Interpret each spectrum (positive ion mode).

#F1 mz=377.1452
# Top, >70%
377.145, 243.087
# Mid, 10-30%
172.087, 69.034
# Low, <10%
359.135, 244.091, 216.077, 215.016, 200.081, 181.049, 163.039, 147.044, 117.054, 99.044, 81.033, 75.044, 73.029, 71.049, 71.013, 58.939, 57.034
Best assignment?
Riboflavin, C17H20N4O6, [M+H]+, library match (level 2). SMILES Cc1cc2nc3c(=O)[nH]c(=O)nc-3n(CC(O)C(O)C(O)CO)c2cc1C. Belongs to Pteridines and derivatives. Observed at 2.5 min.
Peak assignments: 377.145: precursor; 359.135: C17H19N4O5+; 243.087: C12H11N4O2+; 216.077: C11H10N3O2+; 200.081: C11H10N3O+; 172.087: C10H10N3+; 117.054: C5H9O3+; 99.044: C5H7O2+; 81.033: C5H5O+; 75.044: C3H7O2+; 73.029: C3H5O2+; 71.049: C4H7O+; 71.013: C3H3O2+; 69.034: C4H5O+; 57.034: C3H5O+

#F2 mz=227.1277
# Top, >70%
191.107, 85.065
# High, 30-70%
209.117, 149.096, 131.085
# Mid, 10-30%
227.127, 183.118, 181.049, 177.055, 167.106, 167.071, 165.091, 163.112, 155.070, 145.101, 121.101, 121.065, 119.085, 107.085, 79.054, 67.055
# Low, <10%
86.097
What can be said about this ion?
The ion is C12H19O4+. Class: Fatty Acyls. Possibly formed in the source. Confidence 1.00. Observed at 2.6 min.
Peak assignments: 227.127: precursor; 209.117: C12H17O3+; 191.107: C12H15O2+; 167.106: C10H15O2+; 167.071: C9H11O3+; 165.091: C10H13O2+; 163.112: C11H15O+; 155.070: C8H11O3+; 149.096: C10H13O+; 145.101: C11H13+; 131.085: C10H11+; 121.101: C9H13+; 121.065: C8H9O+; 119.085: C9H11+; 107.085: C8H11+; 85.065: C5H9O+; 79.054: C6H7+; 67.055: C5H7+

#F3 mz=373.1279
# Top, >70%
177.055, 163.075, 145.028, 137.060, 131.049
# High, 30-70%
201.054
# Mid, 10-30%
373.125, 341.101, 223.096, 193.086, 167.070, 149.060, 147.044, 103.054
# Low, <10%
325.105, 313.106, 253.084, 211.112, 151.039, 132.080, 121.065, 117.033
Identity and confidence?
The ion is C20H21O7+. Confidence 0.92. Observed at 3.0 min.
Peak assignments: 373.125: precursor; 341.101: C19H17O6+; 313.106: C18H17O5+; 223.096: C12H15O4+; 211.112: C15H15O+; 201.054: C12H9O3+; 193.086: C11H13O3+; 177.055: C10H9O3+; 167.070: C9H11O3+; 163.075: C10H11O2+; 151.039: C8H7O3+; 149.060: C9H9O2+; 147.044: C9H7O2+; 145.028: C9H5O2+; 137.060: C8H9O2+; 131.049: C9H7O+; 121.065: C8H9O+; 117.033: C8H5O+; 103.054: C8H7+

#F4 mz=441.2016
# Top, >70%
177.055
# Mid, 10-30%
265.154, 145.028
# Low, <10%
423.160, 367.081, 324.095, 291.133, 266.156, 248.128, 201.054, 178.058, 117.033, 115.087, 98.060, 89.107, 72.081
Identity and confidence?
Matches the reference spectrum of Diferuloyl putrescine. Formula C24H28N2O6, ion [M+H]+, structure COc1cc(C=CC(=O)NCCCCNC(=O)C=Cc2ccc(O)c(OC)c2)ccc1O. Observed at 3.2 min.
Peak assignments: 265.154: C14H21N2O3+; 248.128: C14H18NO3+; 177.055: C10H9O3+ feruloyl acylium; 145.028: C9H5O2+; 117.033: C8H5O+; 115.087: C5H11N2O+

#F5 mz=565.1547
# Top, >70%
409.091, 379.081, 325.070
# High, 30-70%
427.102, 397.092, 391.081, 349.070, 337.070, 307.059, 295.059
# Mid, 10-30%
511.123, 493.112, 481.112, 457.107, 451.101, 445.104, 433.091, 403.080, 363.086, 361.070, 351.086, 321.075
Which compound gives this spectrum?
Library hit: Isoschaftoside; C26H28O14; [M+H]+; O=c1cc(-c2ccc(O)cc2)oc2c(C3OC(CO)C(O)C(O)C3O)c(O)c(C3OCC(O)C(O)C3O)c(O)c12. Observed at 2.7 min.
Peak assignments: 511.123: C26H23O11+; 493.112: C26H21O10+; 481.112: C25H21O10+; 451.101: C24H19O9+; 433.091: C24H17O8+; 427.102: C22H19O9+; 403.080: C23H15O7+; 397.092: C21H17O8+; 351.086: C20H15O6+; 337.070: C19H13O6+; 325.070: C18H13O6+; 321.075: C19H13O5+; 307.059: C18H11O5+; 295.059: C17H11O5+

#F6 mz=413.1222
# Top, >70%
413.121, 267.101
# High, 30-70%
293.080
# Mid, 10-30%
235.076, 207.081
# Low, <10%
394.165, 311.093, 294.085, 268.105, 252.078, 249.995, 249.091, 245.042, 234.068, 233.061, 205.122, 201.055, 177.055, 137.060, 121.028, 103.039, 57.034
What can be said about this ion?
Not annotated. Observed at 3.0 min.

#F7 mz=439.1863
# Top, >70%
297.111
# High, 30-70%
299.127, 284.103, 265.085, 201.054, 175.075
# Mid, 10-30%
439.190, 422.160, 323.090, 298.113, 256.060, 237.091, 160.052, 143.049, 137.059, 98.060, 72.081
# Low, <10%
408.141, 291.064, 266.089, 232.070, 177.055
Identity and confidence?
Tentative composition C24H27N2O6+. Confidence 0.67. Observed at 2.6 min.
Peak assignments: 439.190: precursor; 422.160: C24H24NO6+; 323.090: C19H15O5+; 299.127: C18H19O4+; 297.111: C18H17O4+; 265.085: C17H13O3+; 256.060: C14H10NO4+; 237.091: C16H13O2+; 201.054: C12H9O3+; 175.075: C11H11O2+; 160.052: C10H8O2+•; 143.049: C10H7O+; 137.059: C8H9O2+; 98.060: C5H8NO+; 72.081: C4H10N+

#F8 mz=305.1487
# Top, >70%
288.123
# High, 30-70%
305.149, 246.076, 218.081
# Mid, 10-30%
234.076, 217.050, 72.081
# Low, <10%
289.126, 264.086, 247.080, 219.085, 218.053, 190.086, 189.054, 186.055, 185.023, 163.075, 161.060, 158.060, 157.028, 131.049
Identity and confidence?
The ion is C16H21N2O4+. Class: Phenols. Confidence 0.99. Observed at 2.7 min.
Peak assignments: 305.149: precursor; 288.123: C16H18NO4+; 246.076: C13H12NO4+; 234.076: C12H12NO4+; 218.081: C12H12NO3+; 217.050: C12H9O4+; 189.054: C11H9O3+; 186.055: C11H8NO2+; 161.060: C10H9O2+; 72.081: C4H10N+

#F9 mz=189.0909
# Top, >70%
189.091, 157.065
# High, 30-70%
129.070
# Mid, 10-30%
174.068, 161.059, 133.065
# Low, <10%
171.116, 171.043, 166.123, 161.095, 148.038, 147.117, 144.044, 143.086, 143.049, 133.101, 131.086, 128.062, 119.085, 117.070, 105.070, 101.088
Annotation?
The ion is C12H13O2+. Confidence 1.00. Observed at 2.5 min.
Peak assignments: 189.091: precursor; 174.068: C11H10O2+•; 161.095: C11H13O+; 161.059: C10H9O2+; 157.065: C11H9O+; 143.086: C11H11+; 143.049: C10H7O+; 133.101: C10H13+; 133.065: C9H9O+; 131.086: C10H11+; 129.070: C10H9+; 119.085: C9H11+; 117.070: C9H9+; 105.070: C8H9+

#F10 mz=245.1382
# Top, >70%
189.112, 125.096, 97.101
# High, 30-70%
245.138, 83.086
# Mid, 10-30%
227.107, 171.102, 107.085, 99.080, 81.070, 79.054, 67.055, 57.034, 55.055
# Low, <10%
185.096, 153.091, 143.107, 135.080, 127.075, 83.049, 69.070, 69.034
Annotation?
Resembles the [M+H]+ spectrum of Diethyl 2-methyl-3-oxosuccinate (CCOC(=O)C(=O)C(C)C(=O)OCC, m/z 203.0914); the precursor differs by +C3H6. Likely C12H20O5, observed as [M+H]+. The formula is firmer than the structure. Observed at 3.1 min.
Peak assignments: 245.138: precursor; 189.112: C9H17O4+; 171.102: C9H15O3+; 153.091: C9H13O2+; 135.080: C9H11O+; 125.096: C8H13O+; 107.085: C8H11+; 99.080: C6H11O+; 97.101: C7H13+; 83.086: C6H11+; 81.070: C6H9+; 79.054: C6H7+; 69.070: C5H9+; 69.034: C4H5O+; 67.055: C5H7+; 57.034: C3H5O+; 55.055: C4H7+

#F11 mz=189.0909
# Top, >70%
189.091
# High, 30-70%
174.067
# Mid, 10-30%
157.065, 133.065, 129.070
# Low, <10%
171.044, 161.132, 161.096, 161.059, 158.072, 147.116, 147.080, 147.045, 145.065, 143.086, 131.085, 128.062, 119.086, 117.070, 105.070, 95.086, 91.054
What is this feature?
The ion is C12H13O2+. Confidence 1.00. Observed at 3.0 min.
Peak assignments: 189.091: precursor; 174.067: C11H10O2+•; 161.096: C11H13O+; 161.059: C10H9O2+; 158.072: C11H10O+•; 157.065: C11H9O+; 147.080: C10H11O+; 147.045: C9H7O2+; 145.065: C10H9O+; 143.086: C11H11+; 133.065: C9H9O+; 131.085: C10H11+; 129.070: C10H9+; 119.086: C9H11+; 117.070: C9H9+; 105.070: C8H9+; 91.054: C7H7+

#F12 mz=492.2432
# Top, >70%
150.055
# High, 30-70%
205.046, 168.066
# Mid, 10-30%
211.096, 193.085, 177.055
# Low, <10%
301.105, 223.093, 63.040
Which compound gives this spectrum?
Unknown. Observed at 2.5 min.

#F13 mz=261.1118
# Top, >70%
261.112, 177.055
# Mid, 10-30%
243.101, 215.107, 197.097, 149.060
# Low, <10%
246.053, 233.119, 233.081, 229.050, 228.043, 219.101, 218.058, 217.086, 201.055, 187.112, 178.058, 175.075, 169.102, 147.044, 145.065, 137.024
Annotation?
The ion is C15H17O4+. Confidence 1.00. Observed at 3.1 min.
Peak assignments: 261.112: precursor; 243.101: C15H15O3+; 233.081: C13H13O4+; 219.101: C13H15O3+; 217.086: C13H13O3+; 215.107: C14H15O2+; 201.055: C12H9O3+; 197.097: C14H13O+; 187.112: C13H15O+; 177.055: C10H9O3+; 175.075: C11H11O2+; 169.102: C13H13+; 149.060: C9H9O2+; 145.065: C10H9O+

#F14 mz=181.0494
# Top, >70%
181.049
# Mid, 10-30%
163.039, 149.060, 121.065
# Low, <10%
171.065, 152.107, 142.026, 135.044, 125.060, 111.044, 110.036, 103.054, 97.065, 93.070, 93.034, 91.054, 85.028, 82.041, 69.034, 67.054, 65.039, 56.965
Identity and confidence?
The ion is C9H9O4+. Confidence 1.00. Observed at 2.8 min.
Peak assignments: 181.049: precursor; 163.039: C9H7O3+; 142.026: C6H6O4+•; 135.044: C8H7O2+; 125.060: C7H9O2+; 111.044: C6H7O2+; 110.036: C6H6O2+•; 103.054: C8H7+; 97.065: C6H9O+; 93.070: C7H9+; 93.034: C6H5O+; 91.054: C7H7+; 85.028: C4H5O2+; 69.034: C4H5O+; 67.054: C5H7+; 65.039: C5H5+

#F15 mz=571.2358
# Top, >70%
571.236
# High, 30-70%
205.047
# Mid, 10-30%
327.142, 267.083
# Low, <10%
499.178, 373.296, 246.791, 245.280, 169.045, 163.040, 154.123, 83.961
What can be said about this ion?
Unknown. Observed at 2.9 min.

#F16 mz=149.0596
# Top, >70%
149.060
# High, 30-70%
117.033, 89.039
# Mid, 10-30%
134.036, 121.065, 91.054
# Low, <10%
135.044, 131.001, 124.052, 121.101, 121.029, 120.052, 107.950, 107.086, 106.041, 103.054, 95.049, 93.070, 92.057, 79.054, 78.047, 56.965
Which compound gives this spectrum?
The ion is C9H9O2+. Confidence 1.00. Observed at 2.9 min.
Peak assignments: 149.060: precursor; 135.044: C8H7O2+; 134.036: C8H6O2+•; 121.065: C8H9O+; 121.029: C7H5O2+; 117.033: C8H5O+; 106.041: C7H6O+•; 103.054: C8H7+; 95.049: C6H7O+; 93.070: C7H9+; 91.054: C7H7+; 89.039: C7H5+; 79.054: C6H7+

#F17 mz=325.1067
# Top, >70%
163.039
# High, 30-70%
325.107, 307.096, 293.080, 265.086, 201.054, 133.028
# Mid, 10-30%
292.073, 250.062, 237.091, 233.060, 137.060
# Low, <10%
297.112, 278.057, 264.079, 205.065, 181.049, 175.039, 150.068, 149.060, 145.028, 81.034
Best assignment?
The ion is C19H17O5+. Confidence 0.99. Observed at 3.0 min.
Peak assignments: 325.107: precursor; 307.096: C19H15O4+; 297.112: C18H17O4+; 293.080: C18H13O4+; 292.073: C18H12O4+•; 265.086: C17H13O3+; 250.062: C16H10O3+•; 237.091: C16H13O2+; 233.060: C16H9O2+; 205.065: C15H9O+; 201.054: C12H9O3+; 181.049: C9H9O4+; 175.039: C10H7O3+; 163.039: C9H7O3+; 149.060: C9H9O2+; 145.028: C9H5O2+; 137.060: C8H9O2+; 133.028: C8H5O2+; 81.034: C5H5O+

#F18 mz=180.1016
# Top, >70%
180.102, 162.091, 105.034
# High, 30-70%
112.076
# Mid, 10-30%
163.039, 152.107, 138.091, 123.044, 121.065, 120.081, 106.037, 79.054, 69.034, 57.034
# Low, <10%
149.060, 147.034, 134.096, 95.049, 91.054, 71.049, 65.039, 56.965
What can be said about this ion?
The ion is C10H14NO2+. Confidence 1.00. Observed at 2.5 min.
Peak assignments: 180.102: precursor; 162.091: C10H12NO+; 152.107: C9H14NO+; 149.060: C9H9O2+; 138.091: C8H12NO+; 134.096: C9H12N+; 123.044: C7H7O2+; 121.065: C8H9O+; 120.081: C8H10N+; 112.076: C6H10NO+; 105.034: C7H5O+; 95.049: C6H7O+; 91.054: C7H7+; 79.054: C6H7+; 71.049: C4H7O+; 69.034: C4H5O+; 65.039: C5H5+; 57.034: C3H5O+

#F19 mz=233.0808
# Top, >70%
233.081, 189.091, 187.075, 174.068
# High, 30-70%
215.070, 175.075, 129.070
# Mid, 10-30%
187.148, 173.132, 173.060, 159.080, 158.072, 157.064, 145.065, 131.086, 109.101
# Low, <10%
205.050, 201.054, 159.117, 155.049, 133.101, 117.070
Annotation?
The ion is C13H13O4+. Confidence 1.00. Observed at 3.1 min.
Peak assignments: 233.081: precursor; 215.070: C13H11O3+; 205.050: C11H9O4+; 201.054: C12H9O3+; 189.091: C12H13O2+; 187.075: C12H11O2+; 175.075: C11H11O2+; 174.068: C11H10O2+•; 173.060: C11H9O2+; 159.080: C11H11O+; 158.072: C11H10O+•; 157.064: C11H9O+; 155.049: C11H7O+; 145.065: C10H9O+; 133.101: C10H13+; 131.086: C10H11+; 129.070: C10H9+; 117.070: C9H9+

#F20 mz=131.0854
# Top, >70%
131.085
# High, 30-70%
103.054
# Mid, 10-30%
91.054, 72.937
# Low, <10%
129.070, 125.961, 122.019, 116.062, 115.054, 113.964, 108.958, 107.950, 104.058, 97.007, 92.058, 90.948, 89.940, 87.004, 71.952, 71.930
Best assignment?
The ion is C10H11+. Confidence 0.94. Observed at 2.5 min.
Peak assignments: 131.085: precursor; 116.062: C9H8+•; 103.054: C8H7+; 91.054: C7H7+

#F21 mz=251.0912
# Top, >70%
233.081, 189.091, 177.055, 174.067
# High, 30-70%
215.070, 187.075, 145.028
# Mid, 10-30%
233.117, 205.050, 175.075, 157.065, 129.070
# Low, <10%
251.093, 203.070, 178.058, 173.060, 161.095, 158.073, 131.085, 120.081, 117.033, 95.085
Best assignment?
C13H15O5+; most likely C13H14O5 as [M+H]+. No structure assigned. Confidence 0.82. Observed at 2.6 min.
Peak assignments: 251.093: precursor; 233.081: C13H13O4+; 215.070: C13H11O3+; 205.050: C11H9O4+; 203.070: C12H11O3+; 189.091: C12H13O2+; 187.075: C12H11O2+; 177.055: C10H9O3+; 175.075: C11H11O2+; 174.067: C11H10O2+•; 173.060: C11H9O2+; 161.095: C11H13O+; 157.065: C11H9O+; 145.028: C9H5O2+; 131.085: C10H11+; 129.070: C10H9+; 117.033: C8H5O+; 95.085: C7H11+
Candidates for C13H14O5 [M+H]+, with the chance of each: Citrinin, CC1=C2C(=COC(C)C2C)C(=O)C(C(=O)O)=C1O (10%); not listed (90%)

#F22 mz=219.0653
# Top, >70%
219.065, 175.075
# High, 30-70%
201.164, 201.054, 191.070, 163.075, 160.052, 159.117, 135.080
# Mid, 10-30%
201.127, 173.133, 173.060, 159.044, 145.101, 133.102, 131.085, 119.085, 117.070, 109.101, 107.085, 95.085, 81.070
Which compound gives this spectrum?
The ion is C12H11O4+. Confidence 0.99. Observed at 3.2 min.
Peak assignments: 219.065: precursor; 201.054: C12H9O3+; 191.070: C11H11O3+; 175.075: C11H11O2+; 173.060: C11H9O2+; 163.075: C10H11O2+; 160.052: C10H8O2+•; 159.044: C10H7O2+; 135.080: C9H11O+; 131.085: C10H11+; 119.085: C9H11+; 117.070: C9H9+

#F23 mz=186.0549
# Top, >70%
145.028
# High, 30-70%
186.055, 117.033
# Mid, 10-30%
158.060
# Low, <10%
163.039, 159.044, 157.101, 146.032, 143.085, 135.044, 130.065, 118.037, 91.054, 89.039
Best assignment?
The ion is C11H8NO2+. Confidence 1.00. Observed at 2.9 min.
Peak assignments: 186.055: precursor; 158.060: C10H8NO+; 145.028: C9H5O2+; 117.033: C8H5O+; 89.039: C7H5+

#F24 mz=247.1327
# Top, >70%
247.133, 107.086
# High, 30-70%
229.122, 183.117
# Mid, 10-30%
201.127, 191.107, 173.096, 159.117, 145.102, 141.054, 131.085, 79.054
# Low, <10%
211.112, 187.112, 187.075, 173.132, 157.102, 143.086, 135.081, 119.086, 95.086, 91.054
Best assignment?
The ion is C15H19O3+. Confidence 1.00. Observed at 3.1 min.
Peak assignments: 247.133: precursor; 229.122: C15H17O2+; 211.112: C15H15O+; 201.127: C14H17O+; 191.107: C12H15O2+; 187.112: C13H15O+; 187.075: C12H11O2+; 183.117: C14H15+; 173.132: C13H17+; 173.096: C12H13O+; 159.117: C12H15+; 157.102: C12H13+; 145.102: C11H13+; 143.086: C11H11+; 141.054: C7H9O3+; 135.081: C9H11O+; 131.085: C10H11+; 119.086: C9H11+; 107.086: C8H11+; 95.086: C7H11+; 91.054: C7H7+; 79.054: C6H7+

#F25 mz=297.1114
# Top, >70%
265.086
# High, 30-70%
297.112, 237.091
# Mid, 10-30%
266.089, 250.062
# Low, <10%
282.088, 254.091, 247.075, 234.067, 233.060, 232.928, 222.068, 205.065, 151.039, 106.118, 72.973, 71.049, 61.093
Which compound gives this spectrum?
The ion is C18H17O4+. Confidence 1.00. Observed at 3.1 min.
Peak assignments: 297.112: precursor; 265.086: C17H13O3+; 250.062: C16H10O3+•; 237.091: C16H13O2+; 233.060: C16H9O2+

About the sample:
Source given for the study: C57BL/6N
Mass spectrometer: Q Exactive
Latitude and longitude as deposited: 42.06 N, 87.67 W
Material: rodent bedding
Method: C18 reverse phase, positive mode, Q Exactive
Time: necropsy
Extract: methanol-water (1:1)
Project: ONR Primary - Stool
MassIVE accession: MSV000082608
